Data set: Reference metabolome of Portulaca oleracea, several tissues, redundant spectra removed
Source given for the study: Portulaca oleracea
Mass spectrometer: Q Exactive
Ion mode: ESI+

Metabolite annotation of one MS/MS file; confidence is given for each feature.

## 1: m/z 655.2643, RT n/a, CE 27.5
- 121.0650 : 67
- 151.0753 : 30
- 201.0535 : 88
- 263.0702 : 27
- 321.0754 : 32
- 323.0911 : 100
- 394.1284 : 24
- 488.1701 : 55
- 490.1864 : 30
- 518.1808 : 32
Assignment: C37H39N2O9+; most likely C37H38N2O9 as [M+H]+. No structure assigned. (p = 0.99).
Annotated peaks: m/z 518.1808 C29H28NO8+; m/z 490.1864 C28H28NO7+; m/z 488.1701 C28H26NO7+; m/z 394.1284 C22H20NO6+; m/z 323.0911 C19H15O5+; m/z 321.0754 C19H13O5+; m/z 263.0702 C17H11O3+; m/z 151.0753 C9H11O2+; m/z 121.0650 C8H9O+

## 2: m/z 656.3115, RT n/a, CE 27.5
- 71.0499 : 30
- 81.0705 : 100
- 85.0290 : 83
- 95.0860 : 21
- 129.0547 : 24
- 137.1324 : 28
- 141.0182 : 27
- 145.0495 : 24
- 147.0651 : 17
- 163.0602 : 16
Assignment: C28H50NO16+; most likely C28H46O16 as [M+NH4]+. No structure assigned. Likely class: Organooxygen compounds. (p = 0.98).
Annotated peaks: m/z 163.0602 C6H11O5+; m/z 147.0651 C6H11O4+; m/z 145.0495 C6H9O4+; m/z 141.0182 C6H5O4+; m/z 137.1324 C10H17+; m/z 129.0547 C6H9O3+; m/z 95.0860 C7H11+; m/z 85.0290 C4H5O2+; m/z 81.0705 C6H9+; m/z 71.0499 C4H7O+

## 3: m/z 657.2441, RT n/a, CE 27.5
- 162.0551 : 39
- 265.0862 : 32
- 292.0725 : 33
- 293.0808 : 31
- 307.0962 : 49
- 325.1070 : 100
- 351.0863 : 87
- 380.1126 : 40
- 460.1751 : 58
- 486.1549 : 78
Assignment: C36H37N2O10+; most likely C36H36N2O10 as [M+H]+. No structure assigned. (p = 0.99).
Chance of each structure for C36H36N2O10 [M+H]+: 0.17 COc1cc(C2Oc3c(OC)cc(C=CC(=O)NCC(O)c4ccc(O)cc4)cc3C2C(=O)NCC(O)c2ccc(O)cc2)ccc1O (in silico); 0.83 other
Annotated peaks: m/z 486.1549 C28H24NO7+; m/z 460.1751 C27H26NO6+; m/z 380.1126 C21H18NO6+; m/z 351.0863 C20H15O6+; m/z 325.1070 C19H17O5+; m/z 307.0962 C19H15O4+; m/z 293.0808 C18H13O4+; m/z 292.0725 C18H12O4+•; m/z 265.0862 C17H13O3+; m/z 162.0551 C9H8NO2+

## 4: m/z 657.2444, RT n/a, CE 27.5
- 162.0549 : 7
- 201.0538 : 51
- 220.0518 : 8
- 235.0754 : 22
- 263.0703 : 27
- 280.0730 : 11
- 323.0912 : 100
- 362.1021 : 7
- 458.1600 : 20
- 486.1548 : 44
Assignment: C36H37N2O10+; most likely C36H36N2O10 as [M+H]+. No structure assigned. (p = 0.97).
Chance of each structure for C36H36N2O10 [M+H]+: 0.09 COc1cc(C2c3cc(O)c(OC)cc3C=C(C(=O)NCC(O)c3ccc(O)cc3)C2C(=O)NCC(O)c2ccc(O)cc2)ccc1O (in silico); 0.04 COc1cc(C2Oc3c(OC)cc(C=CC(=O)NCC(O)c4ccc(O)cc4)cc3C2C(=O)NCC(O)c2ccc(O)cc2)ccc1O (in silico); 0.87 other
Annotated peaks: m/z 486.1548 C28H24NO7+; m/z 458.1600 C27H24NO6+; m/z 362.1021 C21H16NO5+; m/z 323.0912 C19H15O5+; m/z 280.0730 C17H12O4+•; m/z 263.0703 C17H11O3+; m/z 235.0754 C16H11O2+; m/z 162.0549 C9H8NO2+

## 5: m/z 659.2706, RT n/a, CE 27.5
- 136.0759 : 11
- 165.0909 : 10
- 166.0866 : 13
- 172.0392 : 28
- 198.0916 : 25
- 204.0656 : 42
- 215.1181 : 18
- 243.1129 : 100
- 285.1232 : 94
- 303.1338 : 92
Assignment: C35H39N4O9+; most likely C35H38N4O9 as [M+H]+. No structure assigned. (p = 0.92).
Chance of each structure for C35H38N4O9 [M+H]+: 0.10 COC(=O)C1C(=O)c2c([nH]c(Cc3[nH]c(C=O)c(C)c3CCO)c2C)C1c1[nH]c(C=C2NC(=O)C(C3CO3)=C2C)c(C)c1CCC(=O)O (in silico); 0.90 other
Annotated peaks: m/z 303.1338 C16H19N2O4+; m/z 285.1232 C16H17N2O3+; m/z 243.1129 C14H15N2O2+; m/z 215.1181 C13H15N2O+; m/z 204.0656 C11H10NO3+; m/z 198.0916 C13H12NO+; m/z 172.0392 C10H6NO2+; m/z 166.0866 C9H12NO2+; m/z 165.0909 C10H13O2+; m/z 136.0759 C8H10NO+

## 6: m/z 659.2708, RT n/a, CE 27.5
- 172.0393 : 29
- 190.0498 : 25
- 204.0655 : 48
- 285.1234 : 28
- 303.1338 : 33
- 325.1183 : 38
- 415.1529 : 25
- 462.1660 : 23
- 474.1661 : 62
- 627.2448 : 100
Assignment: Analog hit: Ep-PxB-6 | C=CC1=C(C)C(=Cc2[nH]c(C3c4[nH]c(Cc5[nH]c(C=O)c(C)c5CCO)c(C)c4C(=O)C3C(=O)OC)c(CCC(=O)O)c2C)NC1=O | [M+H]+ | delta +15.9949 | +O. (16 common, 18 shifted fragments) Likely C35H38N4O9, observed as [M+H]+. Suggests an extra oxygen (hydroxylated or oxidized form). The scaffold is a hypothesis.
Annotated peaks: m/z 627.2448 C34H35N4O8+; m/z 474.1661 C26H24N3O6+; m/z 462.1660 C25H24N3O6+; m/z 415.1529 C24H21N3O4+•; m/z 325.1183 C18H17N2O4+; m/z 303.1338 C16H19N2O4+; m/z 285.1234 C16H17N2O3+; m/z 204.0655 C11H10NO3+; m/z 190.0498 C10H8NO3+; m/z 172.0393 C10H6NO2+

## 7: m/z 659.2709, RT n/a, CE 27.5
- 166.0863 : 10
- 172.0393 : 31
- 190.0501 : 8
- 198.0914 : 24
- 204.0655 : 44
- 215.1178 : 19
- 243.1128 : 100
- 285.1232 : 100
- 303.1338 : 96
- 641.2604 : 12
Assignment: C35H39N4O9+; most likely C35H38N4O9 as [M+H]+. No structure assigned. Likely class: Tetrapyrroles and derivatives. (p = 0.93).
Chance of each structure for C35H38N4O9 [M+H]+: 0.10 COC(=O)C1C(=O)c2c([nH]c(Cc3[nH]c(C=O)c(C)c3CCO)c2C)C1c1[nH]c(C=C2NC(=O)C(C3CO3)=C2C)c(C)c1CCC(=O)O (in silico); 0.90 other
Annotated peaks: m/z 641.2604 C35H37N4O8+; m/z 303.1338 C16H19N2O4+; m/z 285.1232 C16H17N2O3+; m/z 243.1128 C14H15N2O2+; m/z 215.1178 C13H15N2O+; m/z 204.0655 C11H10NO3+; m/z 198.0914 C13H12NO+; m/z 190.0501 C10H8NO3+; m/z 172.0393 C10H6NO2+; m/z 166.0863 C9H12NO2+

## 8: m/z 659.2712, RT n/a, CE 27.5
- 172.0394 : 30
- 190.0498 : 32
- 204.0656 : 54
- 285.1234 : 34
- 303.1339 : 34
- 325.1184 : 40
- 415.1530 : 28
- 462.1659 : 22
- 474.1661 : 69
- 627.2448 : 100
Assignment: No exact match. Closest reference: Ep-PxB-6, C=CC1=C(C)C(=Cc2[nH]c(C3c4[nH]c(Cc5[nH]c(C=O)c(C)c5CCO)c(C)c4C(=O)C3C(=O)OC)c(CCC(=O)O)c2C)NC1=O ([M+H]+ 643.2762), shifted by +15.9949 (+O). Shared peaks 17, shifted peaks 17. Likely C35H38N4O9, observed as [M+H]+. Most simply an extra oxygen (hydroxylated or oxidized form), position undetermined. The link is tentative.
Annotated peaks: m/z 627.2448 C34H35N4O8+; m/z 474.1661 C26H24N3O6+; m/z 462.1659 C25H24N3O6+; m/z 415.1530 C24H21N3O4+•; m/z 325.1184 C18H17N2O4+; m/z 303.1339 C16H19N2O4+; m/z 285.1234 C16H17N2O3+; m/z 204.0656 C11H10NO3+; m/z 190.0498 C10H8NO3+; m/z 172.0394 C10H6NO2+

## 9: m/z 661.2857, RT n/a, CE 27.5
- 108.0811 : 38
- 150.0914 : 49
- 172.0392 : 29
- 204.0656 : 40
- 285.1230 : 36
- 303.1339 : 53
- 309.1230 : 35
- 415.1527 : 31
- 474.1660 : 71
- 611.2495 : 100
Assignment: C35H41N4O9+; most likely C35H40N4O9 as [M+H]+. No structure assigned. Likely class: Tetrapyrroles and derivatives. (p = 0.99).
Chance of each structure for C35H40N4O9 [M+H]+: 0.20 CCc1c(Cc2[nH]c3c(c2C)C(=O)C(C(=O)OC)C3c2[nH]c(C=C3NC(=O)C(C(O)CO)=C3C)c(C)c2CCC(=O)O)[nH]c(C=O)c1C (in silico); 0.80 other
Annotated peaks: m/z 611.2495 C34H35N4O7+; m/z 474.1660 C26H24N3O6+; m/z 415.1527 C24H21N3O4+•; m/z 309.1230 C18H17N2O3+; m/z 303.1339 C16H19N2O4+; m/z 285.1230 C16H17N2O3+; m/z 204.0656 C11H10NO3+; m/z 172.0392 C10H6NO2+; m/z 150.0914 C9H12NO+; m/z 108.0811 C7H10N+

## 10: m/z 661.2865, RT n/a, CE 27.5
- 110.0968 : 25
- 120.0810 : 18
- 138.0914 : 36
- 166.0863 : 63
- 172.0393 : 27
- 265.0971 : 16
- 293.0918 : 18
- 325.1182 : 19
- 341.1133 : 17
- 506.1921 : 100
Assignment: C35H41N4O9+; most likely C35H40N4O9 as [M+H]+. No structure assigned. Likely class: Tetrapyrroles and derivatives. (p = 0.99).
Annotated peaks: m/z 506.1921 C27H28N3O7+; m/z 341.1133 C18H17N2O5+; m/z 325.1182 C18H17N2O4+; m/z 293.0918 C17H13N2O3+; m/z 265.0971 C16H13N2O2+; m/z 172.0393 C10H6NO2+; m/z 166.0863 C9H12NO2+; m/z 138.0914 C8H12NO+; m/z 120.0810 C8H10N+; m/z 110.0968 C7H12N+

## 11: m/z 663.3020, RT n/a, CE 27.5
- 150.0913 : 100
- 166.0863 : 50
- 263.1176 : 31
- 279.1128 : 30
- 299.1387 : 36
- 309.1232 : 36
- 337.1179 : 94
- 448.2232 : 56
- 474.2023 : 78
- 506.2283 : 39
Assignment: C35H43N4O9+; most likely C35H42N4O9 as [M+H]+. No structure assigned. Likely class: Tetrapyrroles and derivatives. (p = 0.96).
Chance of each structure for C35H42N4O9 [M+H]+: 0.06 CCc1c(Cc2[nH]c3c(c2C)C(=O)C(C(=O)OC)C3c2[nH]c(CC3NC(=O)C(C(O)CO)=C3C)c(C)c2CCC(=O)O)[nH]c(C=O)c1C (in silico); 0.05 COC(=O)C1C(=O)c2c([nH]c(Cc3[nH]c(C=O)c(C)c3CCO)c2C)C1c1[nH]c(CC2NC(=O)C(CCO)=C2C)c(C)c1CCC(=O)O (in silico); 0.03 CC(=O)CCc1c(C2c3[nH]c(Cc4[nH]c(C=O)c(C)c4CCO)c(C)c3C(=O)C2C(=O)O)[nH]c(CC2NC(=O)C(C(O)CO)=C2C)c1C; 0.86 other
Annotated peaks: m/z 506.2283 C28H32N3O6+; m/z 474.2023 C27H28N3O5+; m/z 448.2232 C26H30N3O4+; m/z 337.1179 C19H17N2O4+; m/z 309.1232 C18H17N2O3+; m/z 299.1387 C17H19N2O3+; m/z 279.1128 C17H15N2O2+; m/z 263.1176 C17H15N2O+; m/z 166.0863 C9H12NO2+; m/z 150.0913 C9H12NO+

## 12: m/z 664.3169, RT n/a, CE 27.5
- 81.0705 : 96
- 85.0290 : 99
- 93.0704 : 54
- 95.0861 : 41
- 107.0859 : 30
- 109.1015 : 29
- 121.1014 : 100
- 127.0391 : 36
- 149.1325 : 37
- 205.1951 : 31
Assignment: C30H50NO15+; most likely C30H46O15 as [M+NH4]+. No structure assigned. (p = 0.99).
Annotated peaks: m/z 205.1951 C15H25+; m/z 149.1325 C11H17+; m/z 127.0391 C6H7O3+; m/z 121.1014 C9H13+; m/z 109.1015 C8H13+; m/z 107.0859 C8H11+; m/z 95.0861 C7H11+; m/z 93.0704 C7H9+; m/z 85.0290 C4H5O2+; m/z 81.0705 C6H9+

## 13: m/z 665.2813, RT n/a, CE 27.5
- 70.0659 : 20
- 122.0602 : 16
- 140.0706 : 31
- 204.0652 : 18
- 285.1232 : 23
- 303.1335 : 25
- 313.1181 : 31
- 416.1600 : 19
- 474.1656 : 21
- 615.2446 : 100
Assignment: C34H41N4O10+; most likely C34H40N4O10 as [M+H]+. No structure assigned. (p = 0.97).
Annotated peaks: m/z 615.2446 C33H35N4O8+; m/z 474.1656 C26H24N3O6+; m/z 416.1600 C24H22N3O4+; m/z 313.1181 C17H17N2O4+; m/z 303.1335 C16H19N2O4+; m/z 285.1232 C16H17N2O3+; m/z 204.0652 C11H10NO3+; m/z 140.0706 C7H10NO2+; m/z 122.0602 C7H8NO+; m/z 70.0659 C4H8N+

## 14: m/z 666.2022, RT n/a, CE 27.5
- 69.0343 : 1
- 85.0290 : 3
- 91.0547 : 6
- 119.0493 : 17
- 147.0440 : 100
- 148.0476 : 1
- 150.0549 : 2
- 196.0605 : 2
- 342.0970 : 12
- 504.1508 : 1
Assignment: Ion formula C30H36NO16+; adduct and structure open. (p = 0.99).
Annotated peaks: m/z 342.0970 C18H16NO6+; m/z 147.0440 C9H7O2+; m/z 119.0493 C8H7O+; m/z 91.0547 C7H7+

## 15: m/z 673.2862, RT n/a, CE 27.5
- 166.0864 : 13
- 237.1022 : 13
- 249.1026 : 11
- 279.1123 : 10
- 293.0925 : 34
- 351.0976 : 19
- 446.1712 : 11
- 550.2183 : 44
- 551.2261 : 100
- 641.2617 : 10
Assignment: C36H41N4O9+; most likely C36H40N4O9 as [M+H]+. No structure assigned. Likely class: Tetrapyrroles and derivatives. (p = 0.98).
Annotated peaks: m/z 641.2617 C35H37N4O8+; m/z 551.2261 C29H33N3O8+•; m/z 550.2183 C29H32N3O8+; m/z 446.1712 C25H24N3O5+; m/z 351.0976 C19H15N2O5+; m/z 293.0925 C17H13N2O3+; m/z 279.1123 C17H15N2O2+; m/z 249.1026 C16H13N2O+; m/z 237.1022 C15H13N2O+; m/z 166.0864 C9H12NO2+

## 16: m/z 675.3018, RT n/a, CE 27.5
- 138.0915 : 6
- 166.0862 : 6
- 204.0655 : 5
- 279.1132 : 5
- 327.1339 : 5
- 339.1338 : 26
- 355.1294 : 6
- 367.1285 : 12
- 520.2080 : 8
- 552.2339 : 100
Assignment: C36H43N4O9+; most likely C36H42N4O9 as [M+H]+. No structure assigned. Likely class: Tetrapyrroles and derivatives. (p = 0.97).
Annotated peaks: m/z 552.2339 C29H34N3O8+; m/z 520.2080 C28H30N3O7+; m/z 367.1285 C20H19N2O5+; m/z 355.1294 C19H19N2O5+; m/z 339.1338 C19H19N2O4+; m/z 327.1339 C18H19N2O4+; m/z 279.1132 C17H15N2O2+; m/z 204.0655 C11H10NO3+; m/z 166.0862 C9H12NO2+; m/z 138.0915 C8H12NO+

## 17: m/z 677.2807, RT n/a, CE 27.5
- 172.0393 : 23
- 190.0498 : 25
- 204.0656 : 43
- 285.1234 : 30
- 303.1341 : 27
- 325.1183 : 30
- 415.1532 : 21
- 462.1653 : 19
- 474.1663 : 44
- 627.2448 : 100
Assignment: C35H41N4O10+; most likely C35H40N4O10 as [M+H]+. No structure assigned. Likely class: Tetrapyrroles and derivatives. (p = 0.98).
Annotated peaks: m/z 627.2448 C34H35N4O8+; m/z 474.1663 C26H24N3O6+; m/z 462.1653 C25H24N3O6+; m/z 415.1532 C24H21N3O4+•; m/z 325.1183 C18H17N2O4+; m/z 303.1341 C16H19N2O4+; m/z 285.1234 C16H17N2O3+; m/z 204.0656 C11H10NO3+; m/z 190.0498 C10H8NO3+; m/z 172.0393 C10H6NO2+

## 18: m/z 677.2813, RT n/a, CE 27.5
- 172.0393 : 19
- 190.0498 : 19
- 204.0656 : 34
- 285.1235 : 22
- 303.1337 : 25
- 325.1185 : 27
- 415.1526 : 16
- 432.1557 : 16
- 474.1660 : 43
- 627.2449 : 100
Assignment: C35H41N4O10+; most likely C35H40N4O10 as [M+H]+. No structure assigned. Likely class: Tetrapyrroles and derivatives. (p = 0.98).
Annotated peaks: m/z 627.2449 C34H35N4O8+; m/z 474.1660 C26H24N3O6+; m/z 432.1557 C24H22N3O5+; m/z 415.1526 C24H21N3O4+•; m/z 325.1185 C18H17N2O4+; m/z 303.1337 C16H19N2O4+; m/z 285.1235 C16H17N2O3+; m/z 204.0656 C11H10NO3+; m/z 190.0498 C10H8NO3+; m/z 172.0393 C10H6NO2+

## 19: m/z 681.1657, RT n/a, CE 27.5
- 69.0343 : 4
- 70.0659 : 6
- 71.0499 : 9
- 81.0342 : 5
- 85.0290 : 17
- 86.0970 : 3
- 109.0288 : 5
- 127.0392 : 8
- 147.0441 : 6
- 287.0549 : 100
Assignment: Ion formula C30H33O18+; adduct and structure open. Likely class: Flavonoids. (p = 1.00).
Annotated peaks: m/z 287.0549 C15H11O6+; m/z 147.0441 C9H7O2+; m/z 127.0392 C6H7O3+; m/z 109.0288 C6H5O2+; m/z 85.0290 C4H5O2+; m/z 81.0342 C5H5O+; m/z 71.0499 C4H7O+

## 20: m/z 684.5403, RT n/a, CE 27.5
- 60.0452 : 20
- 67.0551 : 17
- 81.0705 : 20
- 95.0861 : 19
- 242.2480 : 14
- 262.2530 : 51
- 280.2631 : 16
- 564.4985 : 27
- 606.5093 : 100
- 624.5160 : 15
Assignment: Best ion formula, uncertain: C39H74NO8+. (p = 0.81).
Annotated peaks: m/z 606.5093 C37H68NO5+; m/z 564.4985 C35H66NO4+; m/z 280.2631 C18H34NO+; m/z 262.2530 C18H32N+; m/z 242.2480 C15H32NO+; m/z 95.0861 C7H11+; m/z 81.0705 C6H9+; m/z 67.0551 C5H7+

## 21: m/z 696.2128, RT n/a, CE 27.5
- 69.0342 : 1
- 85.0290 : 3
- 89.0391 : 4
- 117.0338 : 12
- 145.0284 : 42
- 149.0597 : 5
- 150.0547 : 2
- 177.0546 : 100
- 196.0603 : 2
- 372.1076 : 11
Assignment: Ion formula C31H38NO17+; adduct and structure open. (p = 0.99).
Annotated peaks: m/z 372.1076 C19H18NO7+; m/z 177.0546 C10H9O3+; m/z 149.0597 C9H9O2+; m/z 145.0284 C9H5O2+; m/z 117.0338 C8H5O+

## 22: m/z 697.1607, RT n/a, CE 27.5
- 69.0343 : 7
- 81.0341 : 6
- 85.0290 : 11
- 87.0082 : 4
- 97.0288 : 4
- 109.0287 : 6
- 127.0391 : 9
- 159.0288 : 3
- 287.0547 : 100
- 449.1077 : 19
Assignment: C30H33O19+; most likely C30H32O19 as [M+H]+. No structure assigned. (p = 0.98).
Chance of each structure for C30H32O19 [M+H]+: 0.09 O=C(O)CC(=O)OCC1OC(OCC2OC(Oc3c(-c4ccc(O)cc4)oc4cc(O)cc(O)c4c3=O)C(O)C(O)C2O)C(O)C(O)C1O (in silico); 0.04 O=C(O)CC(=O)OCC1OC(Oc2c(-c3ccc(OC4OC(CO)C(O)C(O)C4O)cc3)oc3cc(O)cc(O)c3c2=O)C(O)C(O)C1O (in silico); 0.04 Kaempferol 3-(6''-malonylglucoside)-7-glucoside, O=C(O)CC(=O)OCC1OC(Oc2c(-c3ccc(O)cc3)oc3cc(OC4OC(CO)C(O)C(O)C4O)cc(O)c3c2=O)C(O)C(O)C1O; 0.83 other
Annotated peaks: m/z 449.1077 C21H21O11+; m/z 287.0547 C15H11O6+; m/z 127.0391 C6H7O3+; m/z 109.0287 C6H5O2+; m/z 97.0288 C5H5O2+; m/z 87.0082 C3H3O3+; m/z 85.0290 C4H5O2+; m/z 81.0341 C5H5O+; m/z 69.0343 C4H5O+

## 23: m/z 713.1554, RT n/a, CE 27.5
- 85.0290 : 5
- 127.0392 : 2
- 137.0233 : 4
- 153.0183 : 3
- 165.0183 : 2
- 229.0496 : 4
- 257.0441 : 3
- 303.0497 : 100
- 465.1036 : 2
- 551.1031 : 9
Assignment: C30H33O20+; most likely C30H32O20 as [M+H]+. No structure assigned. Likely class: Flavonoids. (p = 0.95).
Chance of each structure for C30H32O20 [M+H]+: 0.13 O=C(O)CC(=O)OCC1OC(Oc2c(-c3ccc(OC4OC(CO)C(O)C(O)C4O)c(O)c3)oc3cc(O)cc(O)c3c2=O)C(O)C(O)C1O; 0.11 O=C(O)CC(=O)OCC1OC(OCC2OC(Oc3c(-c4ccc(O)c(O)c4)oc4cc(O)cc(O)c4c3=O)C(O)C(O)C2O)C(O)C(O)C1O (in silico); 0.03 O=C(O)CC(=O)OCC1OC(Oc2c(-c3ccc(O)c(OC4OC(CO)C(O)C(O)C4O)c3)oc3cc(O)cc(O)c3c2=O)C(O)C(O)C1O (in silico); 0.73 other
Annotated peaks: m/z 551.1031 C24H23O15+; m/z 303.0497 C15H11O7+; m/z 85.0290 C4H5O2+

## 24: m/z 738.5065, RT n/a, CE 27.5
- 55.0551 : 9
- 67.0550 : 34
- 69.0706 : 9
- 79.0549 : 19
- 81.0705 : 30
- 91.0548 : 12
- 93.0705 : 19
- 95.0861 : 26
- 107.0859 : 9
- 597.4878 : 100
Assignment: [M+H]+ of PE 36:5, C41H72NO8P (rule-based lipid annotation).
Annotated peaks: m/z 597.4878 C39H65O4+; m/z 107.0859 C8H11+; m/z 95.0861 C7H11+; m/z 93.0705 C7H9+; m/z 91.0548 C7H7+; m/z 81.0705 C6H9+; m/z 79.0549 C6H7+; m/z 69.0706 C5H9+; m/z 67.0550 C5H7+; m/z 55.0551 C4H7+

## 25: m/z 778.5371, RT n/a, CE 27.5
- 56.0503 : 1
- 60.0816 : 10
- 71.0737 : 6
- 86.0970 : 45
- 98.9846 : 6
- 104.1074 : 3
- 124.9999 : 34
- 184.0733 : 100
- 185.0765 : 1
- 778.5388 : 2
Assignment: PC 36:6, C44H76NO8P, [M+H]+; phosphatidylcholine by its class-specific fragments.
Annotated peaks: m/z 778.5388 precursor; m/z 184.0733 C5H15NO4P+; m/z 124.9999 C2H6O4P+; m/z 98.9846 H4O4P+; m/z 86.0970 C5H12N+; m/z 60.0816 C3H10N+

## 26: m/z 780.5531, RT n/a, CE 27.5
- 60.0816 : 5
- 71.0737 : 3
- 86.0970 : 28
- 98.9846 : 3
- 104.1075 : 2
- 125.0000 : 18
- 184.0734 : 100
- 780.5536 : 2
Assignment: phosphatidylcholine; PC 36:5; C44H78NO8P; [M+H]+.
Annotated peaks: m/z 780.5536 precursor; m/z 184.0734 C5H15NO4P+; m/z 125.0000 C2H6O4P+; m/z 86.0970 C5H12N+; m/z 60.0816 C3H10N+

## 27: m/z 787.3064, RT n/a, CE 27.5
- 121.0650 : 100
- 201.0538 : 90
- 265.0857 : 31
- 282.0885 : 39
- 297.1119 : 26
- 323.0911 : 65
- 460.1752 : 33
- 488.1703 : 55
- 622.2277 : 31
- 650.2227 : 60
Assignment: C42H47N2O13+; most likely C42H46N2O13 as [M+H]+. No structure assigned. Likely class: Lignan glycosides. (p = 0.92).
Annotated peaks: m/z 650.2227 C34H36NO12+; m/z 622.2277 C33H36NO11+; m/z 488.1703 C28H26NO7+; m/z 460.1752 C27H26NO6+; m/z 323.0911 C19H15O5+; m/z 297.1119 C18H17O4+; m/z 282.0885 C17H14O4+•; m/z 265.0857 C17H13O3+; m/z 121.0650 C8H9O+

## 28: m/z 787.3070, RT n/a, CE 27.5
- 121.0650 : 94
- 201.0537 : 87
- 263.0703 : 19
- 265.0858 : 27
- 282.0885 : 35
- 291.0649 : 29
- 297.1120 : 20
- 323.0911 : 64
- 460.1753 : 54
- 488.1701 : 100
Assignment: C42H47N2O13+; most likely C42H46N2O13 as [M+H]+. No structure assigned. (p = 0.91).
Annotated peaks: m/z 488.1701 C28H26NO7+; m/z 460.1753 C27H26NO6+; m/z 323.0911 C19H15O5+; m/z 297.1120 C18H17O4+; m/z 291.0649 C18H11O4+; m/z 282.0885 C17H14O4+•; m/z 265.0858 C17H13O3+; m/z 263.0703 C17H11O3+; m/z 121.0650 C8H9O+

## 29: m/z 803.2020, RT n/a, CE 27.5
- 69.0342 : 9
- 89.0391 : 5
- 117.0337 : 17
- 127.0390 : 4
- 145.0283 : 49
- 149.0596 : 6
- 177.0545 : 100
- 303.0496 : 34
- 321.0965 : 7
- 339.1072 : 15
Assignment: Ion formula C37H39O20+; adduct and structure open. Likely class: Flavonoids. (p = 0.99).
Annotated peaks: m/z 339.1072 C16H19O8+; m/z 321.0965 C16H17O7+; m/z 303.0496 C15H11O7+; m/z 177.0545 C10H9O3+; m/z 149.0596 C9H9O2+; m/z 145.0283 C9H5O2+; m/z 117.0337 C8H5O+; m/z 89.0391 C7H5+; m/z 69.0342 C4H5O+

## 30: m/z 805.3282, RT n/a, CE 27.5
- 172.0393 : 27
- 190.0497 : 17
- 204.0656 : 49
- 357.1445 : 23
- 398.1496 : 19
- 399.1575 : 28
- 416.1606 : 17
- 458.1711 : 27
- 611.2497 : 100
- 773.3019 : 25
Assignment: C41H48N4O13, [M+H]+: Ep-PxB-5 or an isomer (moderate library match). C=CC1=C(C)C(=Cc2[nH]c(C3c4[nH]c(Cc5[nH]c(C=O)c(C)c5CCOC5OC(CO)C(O)C(O)C5O)c(C)c4C(=O)C3C(=O)OC)c(CCC(=O)O)c2C)NC1=O.
Annotated peaks: m/z 773.3019 C40H45N4O12+; m/z 458.1711 C26H24N3O5+; m/z 416.1606 C24H22N3O4+; m/z 399.1575 C24H21N3O3+•; m/z 398.1496 C24H20N3O3+; m/z 357.1445 C19H21N2O5+; m/z 204.0656 C11H10NO3+; m/z 190.0497 C10H8NO3+
